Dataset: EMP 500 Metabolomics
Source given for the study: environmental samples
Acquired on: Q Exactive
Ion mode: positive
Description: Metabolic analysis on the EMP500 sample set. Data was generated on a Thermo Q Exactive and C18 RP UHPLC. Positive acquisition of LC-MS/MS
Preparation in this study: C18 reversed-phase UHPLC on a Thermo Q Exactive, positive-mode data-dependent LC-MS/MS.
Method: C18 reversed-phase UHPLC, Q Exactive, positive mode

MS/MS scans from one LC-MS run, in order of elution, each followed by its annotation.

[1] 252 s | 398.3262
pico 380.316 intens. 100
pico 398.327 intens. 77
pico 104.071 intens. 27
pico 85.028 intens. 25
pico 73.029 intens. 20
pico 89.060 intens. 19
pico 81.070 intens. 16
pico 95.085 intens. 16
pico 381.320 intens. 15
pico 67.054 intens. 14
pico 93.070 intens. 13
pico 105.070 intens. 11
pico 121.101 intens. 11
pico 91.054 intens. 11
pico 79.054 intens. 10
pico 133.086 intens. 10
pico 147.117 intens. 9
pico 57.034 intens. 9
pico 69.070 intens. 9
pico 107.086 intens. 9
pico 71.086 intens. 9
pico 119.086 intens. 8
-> Ion formula C23H44NO4+; adduct and structure open. Estimated probability 0.98.
Assigned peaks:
398.327 C23H44NO4+ (precursor)
380.316 C23H42NO3+
147.117 C11H15+
121.101 C9H13+
119.086 C9H11+
107.086 C8H11+
105.070 C8H9+
104.071 C4H10NO2+
95.085 C7H11+
93.070 C7H9+
91.054 C7H7+
85.028 C4H5O2+
81.070 C6H9+
79.054 C6H7+
73.029 C3H5O2+
71.086 C5H11+
69.070 C5H9+
67.054 C5H7+
57.034 C3H5O+

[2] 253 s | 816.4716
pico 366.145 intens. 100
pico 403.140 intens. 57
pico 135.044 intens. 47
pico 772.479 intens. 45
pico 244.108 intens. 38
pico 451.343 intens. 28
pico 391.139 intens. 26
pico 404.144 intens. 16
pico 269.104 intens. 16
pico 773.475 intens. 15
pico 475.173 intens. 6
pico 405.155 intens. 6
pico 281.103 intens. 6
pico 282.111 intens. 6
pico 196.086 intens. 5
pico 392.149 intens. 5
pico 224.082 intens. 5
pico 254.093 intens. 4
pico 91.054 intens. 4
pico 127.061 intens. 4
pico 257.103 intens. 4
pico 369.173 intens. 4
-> Unknown.

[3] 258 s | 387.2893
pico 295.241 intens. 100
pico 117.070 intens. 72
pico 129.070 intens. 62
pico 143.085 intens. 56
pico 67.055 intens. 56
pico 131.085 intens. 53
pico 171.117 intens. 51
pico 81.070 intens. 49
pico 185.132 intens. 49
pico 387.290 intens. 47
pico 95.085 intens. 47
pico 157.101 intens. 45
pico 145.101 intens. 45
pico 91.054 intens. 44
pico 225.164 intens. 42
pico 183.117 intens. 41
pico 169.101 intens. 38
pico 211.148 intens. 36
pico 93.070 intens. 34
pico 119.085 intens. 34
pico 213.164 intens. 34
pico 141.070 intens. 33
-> Ion formula C25H39O3+; adduct and structure open. Class: Glycerolipids. Estimated probability 1.00.
Assigned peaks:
387.290 C25H39O3+ (precursor)
295.241 C22H31+
225.164 C17H21+
213.164 C16H21+
211.148 C16H19+
185.132 C14H17+
183.117 C14H15+
171.117 C13H15+
169.101 C13H13+
157.101 C12H13+
145.101 C11H13+
143.085 C11H11+
141.070 C11H9+
131.085 C10H11+
129.070 C10H9+
119.085 C9H11+
117.070 C9H9+
95.085 C7H11+
93.070 C7H9+
91.054 C7H7+
81.070 C6H9+
67.055 C5H7+

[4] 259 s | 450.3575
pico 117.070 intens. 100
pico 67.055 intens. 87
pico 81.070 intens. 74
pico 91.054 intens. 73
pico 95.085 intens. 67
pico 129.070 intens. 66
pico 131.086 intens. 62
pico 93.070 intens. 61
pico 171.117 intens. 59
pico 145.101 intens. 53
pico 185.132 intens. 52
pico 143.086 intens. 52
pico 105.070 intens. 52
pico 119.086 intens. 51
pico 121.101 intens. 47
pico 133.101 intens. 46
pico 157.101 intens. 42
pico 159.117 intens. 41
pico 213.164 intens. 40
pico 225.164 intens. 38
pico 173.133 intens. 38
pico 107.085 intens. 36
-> Tentative composition C27H48NO4+. Estimated probability 0.63.
Assigned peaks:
225.164 C17H21+
213.164 C16H21+
185.132 C14H17+
173.133 C13H17+
171.117 C13H15+
159.117 C12H15+
157.101 C12H13+
145.101 C11H13+
143.086 C11H11+
133.101 C10H13+
131.086 C10H11+
129.070 C10H9+
121.101 C9H13+
119.086 C9H11+
117.070 C9H9+
107.085 C8H11+
105.070 C8H9+
95.085 C7H11+
93.070 C7H9+
91.054 C7H7+
81.070 C6H9+
67.055 C5H7+

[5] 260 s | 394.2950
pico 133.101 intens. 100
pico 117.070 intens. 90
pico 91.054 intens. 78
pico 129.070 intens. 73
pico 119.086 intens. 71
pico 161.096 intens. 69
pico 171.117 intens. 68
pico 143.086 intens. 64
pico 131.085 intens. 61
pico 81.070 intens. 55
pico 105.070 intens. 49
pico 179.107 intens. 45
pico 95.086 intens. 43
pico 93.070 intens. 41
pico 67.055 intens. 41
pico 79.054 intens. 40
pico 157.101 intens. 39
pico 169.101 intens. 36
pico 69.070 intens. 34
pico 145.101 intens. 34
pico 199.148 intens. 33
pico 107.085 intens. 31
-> Tentative composition C23H40NO4+. Estimated probability 0.84.
Assigned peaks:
199.148 C15H19+
179.107 C11H15O2+
171.117 C13H15+
169.101 C13H13+
161.096 C11H13O+
157.101 C12H13+
145.101 C11H13+
143.086 C11H11+
133.101 C10H13+
131.085 C10H11+
129.070 C10H9+
119.086 C9H11+
117.070 C9H9+
107.085 C8H11+
105.070 C8H9+
95.086 C7H11+
93.070 C7H9+
91.054 C7H7+
81.070 C6H9+
79.054 C6H7+
69.070 C5H9+
67.055 C5H7+

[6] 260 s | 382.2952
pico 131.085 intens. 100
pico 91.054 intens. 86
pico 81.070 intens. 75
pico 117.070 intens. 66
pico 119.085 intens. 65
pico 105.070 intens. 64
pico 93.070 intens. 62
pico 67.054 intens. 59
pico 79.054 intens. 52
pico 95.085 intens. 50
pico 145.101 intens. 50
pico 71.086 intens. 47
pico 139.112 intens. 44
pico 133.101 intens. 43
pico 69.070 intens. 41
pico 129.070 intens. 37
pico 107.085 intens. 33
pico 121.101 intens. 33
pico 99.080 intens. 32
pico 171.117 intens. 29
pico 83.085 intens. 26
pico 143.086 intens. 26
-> Ion formula C22H40NO4+; adduct and structure open. Estimated probability 0.93.
Assigned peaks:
171.117 C13H15+
145.101 C11H13+
143.086 C11H11+
139.112 C9H15O+
133.101 C10H13+
131.085 C10H11+
129.070 C10H9+
121.101 C9H13+
119.085 C9H11+
117.070 C9H9+
107.085 C8H11+
105.070 C8H9+
99.080 C6H11O+
95.085 C7H11+
93.070 C7H9+
91.054 C7H7+
83.085 C6H11+
81.070 C6H9+
79.054 C6H7+
71.086 C5H11+
69.070 C5H9+
67.054 C5H7+

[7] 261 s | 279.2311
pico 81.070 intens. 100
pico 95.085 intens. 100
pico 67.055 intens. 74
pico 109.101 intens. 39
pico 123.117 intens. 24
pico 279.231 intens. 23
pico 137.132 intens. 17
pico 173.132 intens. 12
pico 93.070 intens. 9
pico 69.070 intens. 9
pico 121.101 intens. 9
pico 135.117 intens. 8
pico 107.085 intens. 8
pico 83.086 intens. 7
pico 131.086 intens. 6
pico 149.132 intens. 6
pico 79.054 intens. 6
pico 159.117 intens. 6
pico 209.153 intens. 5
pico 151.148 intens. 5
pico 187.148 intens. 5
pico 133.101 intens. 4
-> Ion formula C18H31O2+; adduct and structure open. Class: Fatty Acyls. Estimated probability 1.00.
Assigned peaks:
279.231 C18H31O2+ (precursor)
209.153 C13H21O2+
151.148 C11H19+
149.132 C11H17+
137.132 C10H17+
135.117 C10H15+
133.101 C10H13+
131.086 C10H11+
123.117 C9H15+
121.101 C9H13+
109.101 C8H13+
107.085 C8H11+
95.085 C7H11+
93.070 C7H9+
83.086 C6H11+
81.070 C6H9+
79.054 C6H7+
69.070 C5H9+
67.055 C5H7+

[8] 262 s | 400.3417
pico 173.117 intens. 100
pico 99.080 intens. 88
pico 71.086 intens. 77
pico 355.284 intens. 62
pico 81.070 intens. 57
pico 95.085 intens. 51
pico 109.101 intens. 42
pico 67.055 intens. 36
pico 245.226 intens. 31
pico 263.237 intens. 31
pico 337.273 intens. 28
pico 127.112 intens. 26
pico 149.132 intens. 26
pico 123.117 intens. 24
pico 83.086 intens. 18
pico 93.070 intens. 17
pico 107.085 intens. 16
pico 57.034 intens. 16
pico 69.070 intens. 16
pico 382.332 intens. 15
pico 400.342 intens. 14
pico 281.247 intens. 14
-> Tentative composition C23H46NO4+. Estimated probability 0.78.
Assigned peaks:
400.342 C23H46NO4+ (precursor)
382.332 C23H44NO3+
355.284 C21H39O4+
337.273 C21H37O3+
281.247 C18H33O2+
173.117 C9H17O3+
149.132 C11H17+
127.112 C8H15O+
123.117 C9H15+
109.101 C8H13+
107.085 C8H11+
99.080 C6H11O+
95.085 C7H11+
93.070 C7H9+
83.086 C6H11+
81.070 C6H9+
71.086 C5H11+
69.070 C5H9+
67.055 C5H7+
57.034 C3H5O+
